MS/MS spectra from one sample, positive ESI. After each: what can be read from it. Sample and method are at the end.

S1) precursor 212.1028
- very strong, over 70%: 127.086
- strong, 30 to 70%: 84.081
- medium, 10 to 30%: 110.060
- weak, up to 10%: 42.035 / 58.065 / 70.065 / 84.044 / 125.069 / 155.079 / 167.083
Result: Ion formula probably C9H14N3O3+. (p = 0.88).
Peak assignments: m/z 127.086 C6H11N2O+ loss of C3H3NO2; m/z 110.060 C6H8NO+ loss of C3H6N2O2; m/z 84.081 C5H10N+ loss of C4H4N2O3; m/z 84.044 C4H6NO+ loss of C5H8N2O2; m/z 70.065 C4H8N+ loss of C5H6N2O3; m/z 58.065 C3H8N+ loss of C6H6N2O3; m/z 42.035 C2H4N+ loss of C7H10N2O3

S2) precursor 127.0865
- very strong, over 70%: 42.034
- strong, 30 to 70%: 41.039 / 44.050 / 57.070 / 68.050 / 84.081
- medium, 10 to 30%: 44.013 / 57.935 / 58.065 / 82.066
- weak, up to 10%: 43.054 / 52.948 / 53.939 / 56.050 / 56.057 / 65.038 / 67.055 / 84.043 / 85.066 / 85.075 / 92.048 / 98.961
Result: Ion C6H11N2O+, likely [M+H]+ of C6H10N2O; structure open. (p = 0.93).
Peak assignments: m/z 84.081 C5H10N+ loss of HNCO; m/z 82.066 C5H8N+ loss of CH3NO; m/z 68.050 C4H6N+ loss of C2H5NO; m/z 67.055 C5H7+ loss of CH4N2O; m/z 65.038 C5H5+ loss of CH6N2O; m/z 58.065 C3H8N+ loss of C3H3NO; m/z 57.070 C4H9+ loss of C2H2N2O; m/z 56.050 C3H6N+ loss of C3H5NO; m/z 44.050 C2H6N+ loss of C4H5NO; m/z 44.013 CH2NO+ loss of C5H9N; m/z 43.054 C3H7+ loss of C3H4N2O; m/z 42.034 C2H4N+ loss of C4H7NO; m/z 41.039 C3H5+ loss of C3H6N2O
Candidates for C6H10N2O [M+H]+, with the chance of each: 4,6-dimethyl-3,4-dihydro-1H-pyrimidin-2-one, CC1=CC(C)NC(=O)N1, p=19%; 4,4-dimethyl-5-methylideneimidazolidin-2-one, C=C1NC(=O)NC1(C)C, p=13%; none of these, p=68%

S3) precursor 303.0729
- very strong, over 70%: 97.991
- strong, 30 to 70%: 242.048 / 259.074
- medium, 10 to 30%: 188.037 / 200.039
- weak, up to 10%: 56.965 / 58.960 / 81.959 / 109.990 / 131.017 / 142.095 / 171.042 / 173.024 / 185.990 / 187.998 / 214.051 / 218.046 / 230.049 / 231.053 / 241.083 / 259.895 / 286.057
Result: Unassigned.

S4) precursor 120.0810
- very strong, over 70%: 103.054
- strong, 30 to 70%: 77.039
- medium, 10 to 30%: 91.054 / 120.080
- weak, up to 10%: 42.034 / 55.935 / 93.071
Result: Ion formula C8H10N+; adduct and structure open. (p = 1.00).
Peak assignments: m/z 120.080 precursor; m/z 103.054 C8H7+ loss of NH3; m/z 93.071 C7H9+ loss of HCN; m/z 91.054 C7H7+ loss of CH3N; m/z 77.039 C6H5+ loss of C2H5N; m/z 42.034 C2H4N+ loss of C6H6

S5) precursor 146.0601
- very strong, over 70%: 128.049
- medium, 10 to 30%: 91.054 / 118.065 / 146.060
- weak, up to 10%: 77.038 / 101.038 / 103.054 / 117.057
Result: Ion formula C9H8NO+; adduct and structure open. (p = 1.00).
Peak assignments: m/z 146.060 precursor; m/z 128.049 C9H6N+ loss of H2O; m/z 118.065 C8H8N+ loss of CO; m/z 103.054 C8H7+ loss of HNCO; m/z 101.038 C8H5+ loss of CH3NO; m/z 91.054 C7H7+ loss of C2HNO; m/z 77.038 C6H5+ loss of C3H3NO

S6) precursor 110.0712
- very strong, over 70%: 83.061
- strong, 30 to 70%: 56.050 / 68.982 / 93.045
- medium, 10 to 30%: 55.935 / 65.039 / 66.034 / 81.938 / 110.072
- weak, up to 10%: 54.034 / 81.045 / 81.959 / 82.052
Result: Ion C5H8N3+, likely [M+H]+ of C5H7N3; structure open. (p = 0.95).
Peak assignments: m/z 110.072 precursor; m/z 93.045 C5H5N2+ loss of NH3; m/z 83.061 C4H7N2+ loss of HCN; m/z 81.045 C4H5N2+ loss of CH3N; m/z 66.034 C4H4N+ loss of CH4N2; m/z 56.050 C3H6N+ loss of C2H2N2; m/z 54.034 C3H4N+ loss of C2H4N2
Candidates for C5H7N3 [M+H]+, with the chance of each: 2-(1H-imidazol-5-yl)ethenamine, NC=Cc1cnc[nH]1, p=13%; 3,4-diaminopyridine, N=c1cc[nH]cc1N, p=5%; none of these, p=82%

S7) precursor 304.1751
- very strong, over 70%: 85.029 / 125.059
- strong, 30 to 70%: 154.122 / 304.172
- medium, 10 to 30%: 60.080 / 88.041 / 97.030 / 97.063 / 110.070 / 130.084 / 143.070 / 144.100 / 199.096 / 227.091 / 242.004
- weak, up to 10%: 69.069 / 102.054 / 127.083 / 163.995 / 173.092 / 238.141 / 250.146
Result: acylcarnitine; CAR 7:1;O2; C14H25NO6; [M+H]+.
Peak assignments: m/z 304.172 precursor; m/z 227.091 C11H15O5+ loss of C3H11NO; m/z 199.096 C10H15O4+ loss of C4H11NO2; m/z 154.122 C9H16NO+ loss of C5H10O5; m/z 143.070 C7H11O3+ loss of C7H15NO3; m/z 125.059 C7H9O2+ loss of C7H17NO4; m/z 102.054 C4H8NO2+; m/z 85.029 C4H5O2+; m/z 69.069 C5H9+; m/z 60.080 C3H10N+

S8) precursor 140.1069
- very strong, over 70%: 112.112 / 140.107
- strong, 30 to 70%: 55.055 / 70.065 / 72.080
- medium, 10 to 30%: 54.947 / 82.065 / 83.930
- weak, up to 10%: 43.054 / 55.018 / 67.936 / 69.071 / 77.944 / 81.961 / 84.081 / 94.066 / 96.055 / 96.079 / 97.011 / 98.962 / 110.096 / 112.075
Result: Ion formula C8H14NO+; adduct and structure open. (p = 0.97).
Peak assignments: m/z 140.107 precursor; m/z 112.112 C7H14N+ loss of CO; m/z 112.075 C6H10NO+ loss of C2H4; m/z 110.096 C7H12N+ loss of CH2O; m/z 84.081 C5H10N+ loss of C3H4O; m/z 82.065 C5H8N+ loss of C3H6O; m/z 72.080 C4H10N+ loss of C4H4O; m/z 70.065 C4H8N+ loss of C4H6O; m/z 69.071 C5H9+ loss of C3H5NO; m/z 55.055 C4H7+ loss of C4H7NO; m/z 55.018 C3H3O+ loss of C5H11N; m/z 43.054 C3H7+ loss of C5H7NO

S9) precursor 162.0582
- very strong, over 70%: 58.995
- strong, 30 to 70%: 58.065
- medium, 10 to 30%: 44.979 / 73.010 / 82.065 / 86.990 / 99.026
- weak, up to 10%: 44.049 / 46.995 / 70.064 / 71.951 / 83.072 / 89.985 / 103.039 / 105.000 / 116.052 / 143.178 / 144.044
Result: Ion C6H12NO2S+, likely [M+H]+ of C6H11NO2S; structure open. Likely class: Carboxylic acids and derivatives. (p = 0.94).
Peak assignments: m/z 116.052 C5H10NS+ loss of CH2O2; m/z 105.000 C3H5O2S+ loss of C3H7N; m/z 99.026 C5H7S+ loss of CH5NO2; m/z 86.990 C3H3OS+ loss of C3H9NO; m/z 82.065 C5H8N+ loss of CH4O2S; m/z 73.010 C3H5S+ loss of C3H7NO2; m/z 70.064 C4H8N+ loss of C2H4O2S; m/z 58.995 C2H3S+ loss of C4H9NO2; m/z 58.065 C3H8N+ loss of C3H4O2S; m/z 46.995 CH3S+ loss of C5H9NO2; m/z 44.979 CHS+ loss of C5H11NO2; m/z 44.049 C2H6N+ loss of C4H6O2S
Candidates for C6H11NO2S [M+H]+, with the chance of each: CC1(C)NC(C(=O)O)CS1, p=29%; 2-ethyl-1,3-thiazolidine-4-carboxylic acid, CCC1NC(C(=O)O)CS1, p=24%; 6-methylthiomorpholine-3-carboxylic acid, CC1CNC(C(=O)O)CS1, p=4%; none of these, p=43%

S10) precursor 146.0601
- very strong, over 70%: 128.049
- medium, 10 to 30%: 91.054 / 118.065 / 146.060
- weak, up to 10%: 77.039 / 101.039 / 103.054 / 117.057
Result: Ion formula C9H8NO+; adduct and structure open. (p = 1.00).
Peak assignments: m/z 146.060 precursor; m/z 128.049 C9H6N+ loss of H2O; m/z 118.065 C8H8N+ loss of CO; m/z 103.054 C8H7+ loss of HNCO; m/z 101.039 C8H5+ loss of CH3NO; m/z 91.054 C7H7+ loss of C2HNO; m/z 77.039 C6H5+ loss of C3H3NO

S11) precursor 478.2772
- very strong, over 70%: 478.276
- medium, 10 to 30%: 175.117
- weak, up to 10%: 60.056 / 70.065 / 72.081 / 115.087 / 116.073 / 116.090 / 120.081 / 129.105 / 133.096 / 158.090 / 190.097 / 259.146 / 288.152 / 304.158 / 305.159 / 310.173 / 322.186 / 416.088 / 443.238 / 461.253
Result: Ion C22H36N7O5+, likely [M+H]+ of C22H35N7O5; structure open. Likely class: Polypeptides. (p = 0.95).
Peak assignments: m/z 478.276 precursor; m/z 443.238 C22H31N6O4+ loss of H2O + NH3; m/z 322.186 C15H24N5O3+ loss of C7H12N2O2; m/z 305.159 C15H21N4O3+ loss of C7H15N3O2; m/z 190.097 C10H12N3O+; m/z 133.096 C5H13N2O2+; m/z 120.081 C8H10N+; m/z 115.087 C5H11N2O+; m/z 72.081 C4H10N+; m/z 70.065 C4H8N+
Candidates for C22H35N7O5 [M+H]+, with the chance of each: CC(C)C(NC(=O)CN)C(=O)NC(Cc1ccccc1)C(=O)NC(CCCN=C(N)N)C(=O)O, p=18%; none of these, p=82%

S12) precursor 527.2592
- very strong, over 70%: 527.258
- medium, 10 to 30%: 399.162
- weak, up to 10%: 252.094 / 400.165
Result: No confident match or formula.

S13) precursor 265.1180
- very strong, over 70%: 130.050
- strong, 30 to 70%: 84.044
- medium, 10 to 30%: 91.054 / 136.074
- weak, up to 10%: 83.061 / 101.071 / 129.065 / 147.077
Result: Putatively Phenylacetylglutamine (C13H16N2O4, [M+H]+): N=C(O)CCC(N=C(O)Cc1ccccc1)C(=O)O.
Peak assignments: m/z 136.074 C8H10NO+ from *N=C(O)Cc1ccccc1; m/z 130.050 C5H8NO3+ from *C(CCC(=N)O)C(=O)O; m/z 129.065 C5H9N2O2+ loss of C8H8O2; m/z 101.071 C4H9N2O+ loss of C9H8O3; m/z 91.054 C7H7+ benzyl/tropylium; m/z 84.044 C4H6NO+ loss of C9H11NO3; m/z 83.061 C4H7N2+ loss of C9H10O4

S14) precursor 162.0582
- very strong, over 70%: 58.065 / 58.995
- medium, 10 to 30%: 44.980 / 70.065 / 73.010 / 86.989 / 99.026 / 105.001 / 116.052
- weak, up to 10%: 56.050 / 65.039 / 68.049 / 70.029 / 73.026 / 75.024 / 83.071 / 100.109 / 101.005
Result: Ion C6H12NO2S+, likely [M+H]+ of C6H11NO2S; structure open. (p = 0.96).
Peak assignments: m/z 116.052 C5H10NS+ loss of CH2O2; m/z 105.001 C3H5O2S+ loss of C3H7N; m/z 101.005 C4H5OS+ loss of C2H7NO; m/z 99.026 C5H7S+ loss of CH5NO2; m/z 86.989 C3H3OS+ loss of C3H9NO; m/z 73.010 C3H5S+ loss of C3H7NO2; m/z 70.065 C4H8N+ loss of C2H4O2S; m/z 70.029 C3H4NO+ loss of C3H8OS; m/z 68.049 C4H6N+ loss of C2H6O2S; m/z 65.039 C5H5+ loss of CH7NO2S; m/z 58.995 C2H3S+ loss of C4H9NO2; m/z 58.065 C3H8N+ loss of C3H4O2S; m/z 56.050 C3H6N+ loss of C3H6O2S
Candidates for C6H11NO2S [M+H]+, with the chance of each: CC1(C)NC(C(=O)O)CS1, p=29%; 2-ethyl-1,3-thiazolidine-4-carboxylic acid, CCC1NC(C(=O)O)CS1, p=24%; 6-methylthiomorpholine-3-carboxylic acid, CC1CNC(C(=O)O)CS1, p=4%; none of these, p=43%

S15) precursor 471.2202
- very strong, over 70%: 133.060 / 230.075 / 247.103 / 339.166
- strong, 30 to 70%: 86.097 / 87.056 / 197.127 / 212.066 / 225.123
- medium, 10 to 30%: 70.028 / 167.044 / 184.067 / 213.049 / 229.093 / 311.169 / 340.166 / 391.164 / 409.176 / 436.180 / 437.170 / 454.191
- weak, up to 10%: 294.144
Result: Ion formula C19H31N6O8+; adduct and structure open. (p = 0.99).
Peak assignments: m/z 454.191 C19H28N5O8+ loss of NH3; m/z 436.180 C19H26N5O7+ loss of H2O + NH3; m/z 339.166 C15H23N4O5+ loss of C4H8N2O3; m/z 311.169 C13H27O8+ loss of C6H4N6; m/z 294.144 C14H20N3O4+ loss of C5H11N3O4; m/z 247.103 C8H15N4O5+; m/z 229.093 C8H13N4O4+; m/z 225.123 C11H17N2O3+; m/z 213.049 C6H7N5O4+•; m/z 212.066 C8H10N3O4+; m/z 197.127 C8H15N5O+•; m/z 167.044 C7H7N2O3+; m/z 133.060 C4H9N2O3+; m/z 87.056 C3H7N2O+; m/z 86.097 C5H12N+; m/z 70.028 C3H4NO+

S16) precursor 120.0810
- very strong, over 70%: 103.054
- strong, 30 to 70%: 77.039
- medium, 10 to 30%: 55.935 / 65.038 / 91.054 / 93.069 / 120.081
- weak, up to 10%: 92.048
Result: Ion formula C8H10N+; adduct and structure open. (p = 1.00).
Peak assignments: m/z 120.081 precursor; m/z 103.054 C8H7+ loss of NH3; m/z 93.069 C7H9+ loss of HCN; m/z 92.048 C6H6N+ loss of C2H4; m/z 91.054 C7H7+ loss of CH3N; m/z 77.039 C6H5+ loss of C2H5N; m/z 65.038 C5H5+ loss of C3H5N

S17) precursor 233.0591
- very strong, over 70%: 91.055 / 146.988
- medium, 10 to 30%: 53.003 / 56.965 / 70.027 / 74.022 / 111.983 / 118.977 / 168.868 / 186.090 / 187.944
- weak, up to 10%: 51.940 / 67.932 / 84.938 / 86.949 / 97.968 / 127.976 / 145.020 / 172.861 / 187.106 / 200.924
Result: No confident match or formula.

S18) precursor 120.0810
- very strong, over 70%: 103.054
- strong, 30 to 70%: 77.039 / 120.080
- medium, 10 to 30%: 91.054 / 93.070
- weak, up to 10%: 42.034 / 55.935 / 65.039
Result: Ion formula C8H10N+; adduct and structure open. (p = 1.00).
Peak assignments: m/z 120.080 precursor; m/z 103.054 C8H7+ loss of NH3; m/z 93.070 C7H9+ loss of HCN; m/z 91.054 C7H7+ loss of CH3N; m/z 77.039 C6H5+ loss of C2H5N; m/z 65.039 C5H5+ loss of C3H5N; m/z 42.034 C2H4N+ loss of C6H6

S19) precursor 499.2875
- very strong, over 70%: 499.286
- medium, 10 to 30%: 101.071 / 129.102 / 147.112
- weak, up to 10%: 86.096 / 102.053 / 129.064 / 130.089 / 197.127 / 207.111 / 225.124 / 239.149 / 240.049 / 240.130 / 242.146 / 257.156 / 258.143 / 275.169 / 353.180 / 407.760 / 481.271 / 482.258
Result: Ion C22H39N6O7+, likely [M+H]+ of C22H38N6O7; structure open. Likely class: Polypeptides. (p = 0.93).
Peak assignments: m/z 499.286 precursor; m/z 482.258 C22H36N5O7+ loss of NH3; m/z 353.180 C16H25N4O5+ loss of C6H14N2O2; m/z 258.143 C11H20N3O4+; m/z 257.156 C6H21N6O5+; m/z 240.130 C6H18N5O5+; m/z 240.049 C10H10NO6+; m/z 197.127 C10H17N2O2+; m/z 147.112 C6H15N2O2+; m/z 129.102 C6H13N2O+; m/z 101.071 C4H9N2O+; m/z 86.096 C5H12N+
Candidates for C22H38N6O7 [M+H]+, with the chance of each: CC(C)CC(NC(=O)C1CCC(=O)N1)C(=O)NC(CCC(N)=O)C(=O)NC(CCCCN)C(=O)O (in silico), p=9%; CCC(C)C(NC(=O)C1CCC(=O)N1)C(=O)NC(CCC(N)=O)C(=O)NC(CCCCN)C(=O)O (in silico), p=8%; none of these, p=83%

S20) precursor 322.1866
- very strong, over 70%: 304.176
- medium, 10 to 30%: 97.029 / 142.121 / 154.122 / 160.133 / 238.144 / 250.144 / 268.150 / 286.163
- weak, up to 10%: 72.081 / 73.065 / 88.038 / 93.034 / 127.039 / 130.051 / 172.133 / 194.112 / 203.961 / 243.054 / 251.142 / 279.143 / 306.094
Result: Ion C14H28NO7+, likely [M+H]+ of C14H27NO7; structure open. (p = 0.94).
Peak assignments: m/z 304.176 C14H26NO6+ loss of H2O; m/z 286.163 C14H24NO5+ loss of 2 H2O; m/z 279.143 C12H23O7+ loss of C2H5N; m/z 250.144 C14H20NO3+ loss of H8O4; m/z 238.144 C13H20NO3+ loss of CH8O4; m/z 172.133 C9H18NO2+ loss of C5H10O5; m/z 160.133 C8H18NO2+ loss of C6H10O5; m/z 154.122 C9H16NO+ loss of C5H12O6; m/z 127.039 C6H7O3+ loss of C8H21NO4; m/z 97.029 C5H5O2+; m/z 88.038 C3H6NO2+; m/z 73.065 C4H9O+; m/z 72.081 C4H10N+

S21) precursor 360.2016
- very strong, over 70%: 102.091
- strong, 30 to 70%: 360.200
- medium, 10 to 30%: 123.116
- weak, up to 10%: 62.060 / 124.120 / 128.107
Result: Ion C17H30NO7+, likely [M+H]+ of C17H29NO7; structure open. (p = 0.91).
Peak assignments: m/z 360.200 precursor; m/z 128.107 C7H14NO+; m/z 123.116 C9H15+; m/z 102.091 C5H12NO+; m/z 62.060 C2H8NO+
Candidates for C17H29NO7 [M+H]+, with the chance of each: CC1(C)CC(OC(=O)CC(CC(=O)O)C(=O)O)CC(C)(C)N1CCO (in silico), p=13%; none of these, p=87%

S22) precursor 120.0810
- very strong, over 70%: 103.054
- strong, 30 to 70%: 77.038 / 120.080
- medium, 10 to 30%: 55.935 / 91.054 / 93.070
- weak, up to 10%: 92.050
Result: Ion formula C8H10N+; adduct and structure open. (p = 1.00).
Peak assignments: m/z 120.080 precursor; m/z 103.054 C8H7+ loss of NH3; m/z 93.070 C7H9+ loss of HCN; m/z 92.050 C6H6N+ loss of C2H4; m/z 91.054 C7H7+ loss of CH3N; m/z 77.038 C6H5+ loss of C2H5N

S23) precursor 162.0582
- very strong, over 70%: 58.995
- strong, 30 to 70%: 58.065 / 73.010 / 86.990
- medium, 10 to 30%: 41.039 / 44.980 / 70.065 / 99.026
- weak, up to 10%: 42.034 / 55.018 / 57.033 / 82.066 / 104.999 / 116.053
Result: Ion C6H12NO2S+, likely [M+H]+ of C6H11NO2S; structure open. Likely class: Carboxylic acids and derivatives. (p = 0.95).
Peak assignments: m/z 116.053 C5H10NS+ loss of CH2O2; m/z 104.999 C3H5O2S+ loss of C3H7N; m/z 99.026 C5H7S+ loss of CH5NO2; m/z 86.990 C3H3OS+ loss of C3H9NO; m/z 82.066 C5H8N+ loss of CH4O2S; m/z 73.010 C3H5S+ loss of C3H7NO2; m/z 70.065 C4H8N+ loss of C2H4O2S; m/z 58.995 C2H3S+ loss of C4H9NO2; m/z 58.065 C3H8N+ loss of C3H4O2S; m/z 57.033 C3H5O+ loss of C3H7NOS; m/z 55.018 C3H3O+ loss of C3H9NOS; m/z 44.980 CHS+ loss of C5H11NO2; m/z 42.034 C2H4N+ loss of C4H8O2S; m/z 41.039 C3H5+ loss of C3H7NO2S
Candidates for C6H11NO2S [M+H]+, with the chance of each: CC1(C)NC(C(=O)O)CS1, p=29%; 2-ethyl-1,3-thiazolidine-4-carboxylic acid, CCC1NC(C(=O)O)CS1, p=24%; 6-methylthiomorpholine-3-carboxylic acid, CC1CNC(C(=O)O)CS1, p=4%; none of these, p=43%

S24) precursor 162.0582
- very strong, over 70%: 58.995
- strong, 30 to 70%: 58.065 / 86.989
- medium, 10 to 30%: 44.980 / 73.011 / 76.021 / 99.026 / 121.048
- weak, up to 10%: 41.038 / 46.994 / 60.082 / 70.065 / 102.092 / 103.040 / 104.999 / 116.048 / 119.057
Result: Ion C6H12NO2S+, likely [M+H]+ of C6H11NO2S; structure open. Likely class: Carboxylic acids and derivatives. (p = 0.94).
Peak assignments: m/z 102.092 C5H12NO+ loss of COS; m/z 99.026 C5H7S+ loss of CH5NO2; m/z 86.989 C3H3OS+ loss of C3H9NO; m/z 76.021 C2H6NS+ loss of C4H6O2; m/z 73.011 C3H5S+ loss of C3H7NO2; m/z 70.065 C4H8N+ loss of C2H4O2S; m/z 60.082 C3H10N+ loss of C3H2O2S; m/z 58.995 C2H3S+ loss of C4H9NO2; m/z 58.065 C3H8N+ loss of C3H4O2S; m/z 46.994 CH3S+ loss of C5H9NO2; m/z 44.980 CHS+ loss of C5H11NO2; m/z 41.038 C3H5+ loss of C3H7NO2S
Candidates for C6H11NO2S [M+H]+, with the chance of each: CC1(C)NC(C(=O)O)CS1, p=29%; 2-ethyl-1,3-thiazolidine-4-carboxylic acid, CCC1NC(C(=O)O)CS1, p=24%; 6-methylthiomorpholine-3-carboxylic acid, CC1CNC(C(=O)O)CS1, p=4%; none of these, p=43%

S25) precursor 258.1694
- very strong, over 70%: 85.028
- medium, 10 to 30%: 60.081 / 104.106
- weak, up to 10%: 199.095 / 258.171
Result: CAR 6:1, C13H23NO4, [M+H]+; acylcarnitine by its class-specific fragments. The chain is known only by its carbons and double bonds.
Peak assignments: m/z 258.171 precursor; m/z 199.095 C10H15O4+ loss of C3H9N; m/z 104.106 C5H14NO+ loss of C8H10O3; m/z 85.028 C4H5O2+ loss of C9H19NO2; m/z 60.081 C3H10N+ loss of C10H14O4

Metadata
Sample origin: Homo sapiens
Acquired on: 6545 Q-TOF LC/MS
Dataset: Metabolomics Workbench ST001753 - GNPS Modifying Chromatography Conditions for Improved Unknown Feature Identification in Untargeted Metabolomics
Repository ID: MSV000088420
